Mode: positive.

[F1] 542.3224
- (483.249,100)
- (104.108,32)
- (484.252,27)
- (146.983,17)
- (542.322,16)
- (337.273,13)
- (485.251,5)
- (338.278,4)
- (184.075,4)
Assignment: C26H50NNaO7P+; most likely C26H50NO7P as [M+Na]+. No structure assigned. Likely class: Glycerophospholipids. Eluted at 409 s.
Fragment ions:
104.108 = C5H14NO+
146.983 = C2H5NaO4P+
337.273 = C19H38NaO3+
483.249 = C23H41NaO7P+ (loss of C3H9N)

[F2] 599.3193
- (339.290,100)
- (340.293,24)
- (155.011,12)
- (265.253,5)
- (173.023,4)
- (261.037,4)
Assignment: C27H52O12P+; most likely C27H51O12P as [M+H]+. No structure assigned. Likely class: Glycerophospholipids. Eluted at 417 s.
Fragment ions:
155.011 = C3H8O5P+
173.023 = C3H10O6P+
261.037 = C6H14O9P+
265.253 = C18H33O+
339.290 = C21H39O3+

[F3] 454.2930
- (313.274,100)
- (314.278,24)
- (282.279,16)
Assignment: Level 3: LPE 16:0 | C21H44NO7P | [M+H]+. Eluted at 418 s.
Fragment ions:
282.279 = C18H36NO+ (loss of C3H9O6P)
313.274 = C19H37O3+ (loss of C2H8NO4P)

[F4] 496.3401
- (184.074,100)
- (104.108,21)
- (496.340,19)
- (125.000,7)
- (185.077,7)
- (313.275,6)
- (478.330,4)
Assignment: Level 3: LPC 16:0 | C24H50NO7P | [M+H]+. Eluted at 421 s.
Fragment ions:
104.108 = C5H14NO+
125.000 = C2H6O4P+
184.074 = C5H15NO4P+
313.275 = C19H37O3+ (loss of C5H14NO4P)
478.330 = C24H49NO6P+ (loss of H2O)
496.340 = precursor

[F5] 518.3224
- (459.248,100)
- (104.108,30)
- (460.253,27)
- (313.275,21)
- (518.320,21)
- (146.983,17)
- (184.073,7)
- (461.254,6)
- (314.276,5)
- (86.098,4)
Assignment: [M+Na]+ of C24H50NO7P. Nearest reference: LPC 16:0; the fit is partial. Belongs to lysophosphatidylcholine. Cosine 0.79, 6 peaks. Eluted at 421 s.
Fragment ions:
86.098 = C5H12N+
104.108 = C5H14NO+
146.983 = C2H5NaO4P+
313.275 = C19H37O3+
459.248 = C21H41NaO7P+ (loss of C3H9N)
518.320 = precursor

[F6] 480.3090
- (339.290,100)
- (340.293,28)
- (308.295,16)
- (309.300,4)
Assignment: Fragments are those of a lysophosphatidylethanolamine. Mass fits LPE 18:1, C23H46NO7P, as [M+H]+. The chain is known only by its carbons and double bonds. Eluted at 429 s.
Fragment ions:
308.295 = C20H38NO+ (loss of C3H9O6P)
339.290 = C21H39O3+ (loss of C2H8NO4P)

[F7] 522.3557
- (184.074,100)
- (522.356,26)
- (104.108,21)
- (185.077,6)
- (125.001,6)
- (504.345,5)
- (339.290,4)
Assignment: lysophosphatidylcholine; LPC 18:1; C26H52NO7P; [M+H]+. Eluted at 430 s.
Fragment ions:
104.108 = C5H14NO+
125.001 = C2H6O4P+
184.074 = C5H15NO4P+
339.290 = C21H39O3+ (loss of C5H14NO4P)
504.345 = C26H51NO6P+ (loss of H2O)
522.356 = precursor

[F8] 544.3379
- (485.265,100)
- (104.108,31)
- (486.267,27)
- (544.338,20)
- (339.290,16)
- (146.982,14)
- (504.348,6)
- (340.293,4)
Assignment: Level 3: C26H52NO7P | [M+Na]+ | LPC 18:1 or isomer. Compound class: lysophosphatidylcholine. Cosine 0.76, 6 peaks. Eluted at 431 s.
Fragment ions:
104.108 = C5H14NO+
146.982 = C2H5NaO4P+
485.265 = C23H43NaO7P+ (loss of C3H9N)

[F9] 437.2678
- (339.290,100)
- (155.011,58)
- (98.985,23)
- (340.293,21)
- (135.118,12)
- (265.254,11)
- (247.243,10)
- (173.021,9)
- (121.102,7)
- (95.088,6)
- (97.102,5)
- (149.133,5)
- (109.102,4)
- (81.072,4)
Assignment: LPA 18:1, C21H41O7P, [M+H]+ (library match). Double-bond position and branching are not determined. Class: lysophosphatidic acid. Eluted at 456 s.
Fragment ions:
97.102 = C7H13+
98.985 = H4O4P+
109.102 = C8H13+
121.102 = C9H13+
135.118 = C10H15+
149.133 = C11H17+
155.011 = C3H8O5P+
173.021 = C3H10O6P+
247.243 = C18H31+ (loss of C3H11O7P)
265.254 = C18H33O+ (loss of C3H9O6P)
339.290 = C21H39O3+ (loss of H3PO4)

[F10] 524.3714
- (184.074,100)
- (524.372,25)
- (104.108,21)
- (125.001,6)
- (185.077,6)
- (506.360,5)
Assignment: [M+H]+ of LPC 18:0, C26H54NO7P (rule-based lipid annotation). Eluted at 458 s.
Fragment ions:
104.108 = C5H14NO+
125.001 = C2H6O4P+
184.074 = C5H15NO4P+
524.372 = precursor

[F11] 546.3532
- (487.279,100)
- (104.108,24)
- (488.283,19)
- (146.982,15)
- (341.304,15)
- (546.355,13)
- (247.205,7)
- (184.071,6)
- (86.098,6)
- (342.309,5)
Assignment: LPC 18:0, C26H54NO7P, [M+Na]+ (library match). The spectrum gives chain length, not branching or attachment site. Compound class: lysophosphatidylcholine. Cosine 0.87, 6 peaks. Eluted at 459 s.
Fragment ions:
86.098 = C5H12N+
104.108 = C5H14NO+
146.982 = C2H5NaO4P+
487.279 = C23H45NaO7P+ (loss of C3H9N)
546.355 = precursor

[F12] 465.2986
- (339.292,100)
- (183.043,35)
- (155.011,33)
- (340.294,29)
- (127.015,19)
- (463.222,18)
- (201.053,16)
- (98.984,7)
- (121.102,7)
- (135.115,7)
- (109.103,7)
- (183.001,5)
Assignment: C23H46O7P+; most likely C23H45O7P as [M+H]+. No structure assigned. Likely class: Glycerophospholipids. Eluted at 481 s.
Candidates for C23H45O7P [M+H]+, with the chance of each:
0.48 CCCCCCCCC=CCCCCCCCC(=O)OCC(O)COP(=O)(O)OCC
0.19 CCCCCCCCC=CCCCCCCCC(=O)OCC(O)COP(=O)(OC)OC
0.33 not listed
Fragment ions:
121.102 = C9H13+
127.015 = C2H8O4P+
155.011 = C3H8O5P+
183.043 = C5H12O5P+
201.053 = C5H14O6P+
339.292 = C21H39O3+ (loss of C2H7O4P)

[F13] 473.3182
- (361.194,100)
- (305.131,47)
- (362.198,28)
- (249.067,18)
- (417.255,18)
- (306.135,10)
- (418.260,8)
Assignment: C29H46O3P+; most likely C29H45O3P as [M+H]+. No structure assigned. Likely class: Benzene and substituted derivatives. Eluted at 587 s.
Candidates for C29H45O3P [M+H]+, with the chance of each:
0.25 CC(C)(C)c1ccc(OP(C)(=O)Oc2ccc(C(C)(C)C)cc2C(C)(C)C)c(C(C)(C)C)c1
0.14 bis(2,4-ditert-butylphenyl) methyl phosphite, COP(Oc1ccc(C(C)(C)C)cc1C(C)(C)C)Oc1ccc(C(C)(C)C)cc1C(C)(C)C
0.11 Cc1cc(C(C)(C)C)c(OP(O)Oc2ccc(C(C)(C)C)cc2C(C)(C)C)c(C(C)(C)C)c1
0.50 not listed
Fragment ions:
249.067 = C13H14O3P+
305.131 = C17H22O3P+ (loss of C12H24)
361.194 = C21H30O3P+ (loss of C8H16)
417.255 = C25H38O3P+ (loss of C4H8)

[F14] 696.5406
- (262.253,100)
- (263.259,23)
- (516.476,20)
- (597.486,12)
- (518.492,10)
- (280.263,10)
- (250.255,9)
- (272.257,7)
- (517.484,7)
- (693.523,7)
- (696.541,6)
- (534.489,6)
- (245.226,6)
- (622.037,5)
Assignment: C40H74NO8+; most likely C40H73NO8 as [M+H]+. No structure assigned. Likely class: Sphingolipids. Eluted at 600 s.
Fragment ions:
245.226 = C18H29+
250.255 = C17H32N+
262.253 = C18H32N+
517.484 = C31H65O5+ (loss of C9H9NO3)
534.489 = C34H64NO3+ (loss of C6H10O5)

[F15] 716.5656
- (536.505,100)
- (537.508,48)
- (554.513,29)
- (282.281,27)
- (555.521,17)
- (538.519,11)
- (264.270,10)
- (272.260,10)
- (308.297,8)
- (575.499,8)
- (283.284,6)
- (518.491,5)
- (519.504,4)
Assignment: C40H78NO9+; most likely C40H77NO9 as [M+H]+. No structure assigned. Likely class: Sphingolipids. Eluted at 607 s.
Fragment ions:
264.270 = C18H34N+
272.260 = C16H34NO2+
282.281 = C18H36NO+
308.297 = C20H38NO+
536.505 = C34H66NO3+ (loss of C6H12O6)

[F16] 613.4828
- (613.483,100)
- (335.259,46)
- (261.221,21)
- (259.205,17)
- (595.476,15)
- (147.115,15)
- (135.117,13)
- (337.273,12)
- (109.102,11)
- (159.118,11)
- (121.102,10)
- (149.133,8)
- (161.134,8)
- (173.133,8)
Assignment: C39H65O5+; most likely C39H64O5 as [M+H]+. No structure assigned. Likely class: Glycerolipids. Eluted at 610 s.
Fragment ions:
109.102 = C8H13+
121.102 = C9H13+
135.117 = C10H15+
149.133 = C11H17+
159.118 = C12H15+
161.134 = C12H17+
173.133 = C13H17+
261.221 = C18H29O+
335.259 = C21H35O3+
595.476 = C39H63O4+ (loss of H2O)
613.483 = precursor

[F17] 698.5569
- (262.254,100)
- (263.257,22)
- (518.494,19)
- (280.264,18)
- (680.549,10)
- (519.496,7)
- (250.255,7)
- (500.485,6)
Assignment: C40H76NO8+; most likely C40H75NO8 as [M+H]+. No structure assigned. Likely class: Sphingolipids. Eluted at 611 s.
Fragment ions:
250.255 = C17H32N+
262.254 = C18H32N+
280.264 = C18H34NO+
500.485 = C34H62NO+ (loss of C6H14O7)
518.494 = C34H64NO2+ (loss of C6H12O6)
680.549 = C40H74NO7+ (loss of H2O)

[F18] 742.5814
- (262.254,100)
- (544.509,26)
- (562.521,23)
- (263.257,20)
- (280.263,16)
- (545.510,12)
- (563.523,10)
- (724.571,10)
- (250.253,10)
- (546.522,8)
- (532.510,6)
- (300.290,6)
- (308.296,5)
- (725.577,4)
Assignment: C42H80NO9+; most likely C42H79NO9 as [M+H]+. No structure assigned. Likely class: Sphingolipids. Eluted at 627 s.
Fragment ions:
250.253 = C17H32N+
262.254 = C18H32N+
300.290 = C18H38NO2+
308.296 = C20H38NO+
532.510 = C35H66NO2+
562.521 = C36H68NO3+ (loss of C6H12O6)

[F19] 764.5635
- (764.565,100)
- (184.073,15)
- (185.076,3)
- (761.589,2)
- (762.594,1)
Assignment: ether phosphatidylcholine; PC O-36:6; C44H78NO7P; [M+H]+. Eluted at 630 s.
Fragment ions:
184.073 = C5H15NO4P+
764.565 = precursor

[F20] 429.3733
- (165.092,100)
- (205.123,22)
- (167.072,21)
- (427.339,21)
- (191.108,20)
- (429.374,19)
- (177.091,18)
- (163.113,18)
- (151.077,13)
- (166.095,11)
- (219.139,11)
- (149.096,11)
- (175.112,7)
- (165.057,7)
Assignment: Tentative composition C29H49O2+. Eluted at 641 s.
Fragment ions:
149.096 = C10H13O+
151.077 = C9H11O2+
163.113 = C11H15O+
165.092 = C10H13O2+
175.112 = C12H15O+
177.091 = C11H13O2+
191.108 = C12H15O2+
205.123 = C13H17O2+
219.139 = C14H19O2+
429.374 = precursor

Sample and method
Source given for the study: food metagenome
Mass spectrometer: maXis
Material: food
Extract: ethanol-water
Method: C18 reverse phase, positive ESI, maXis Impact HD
Study: GFOP - Food - Plate1-26;28
Keywords: Food, Global FoodOmics, GFOP, Beverage
MassIVE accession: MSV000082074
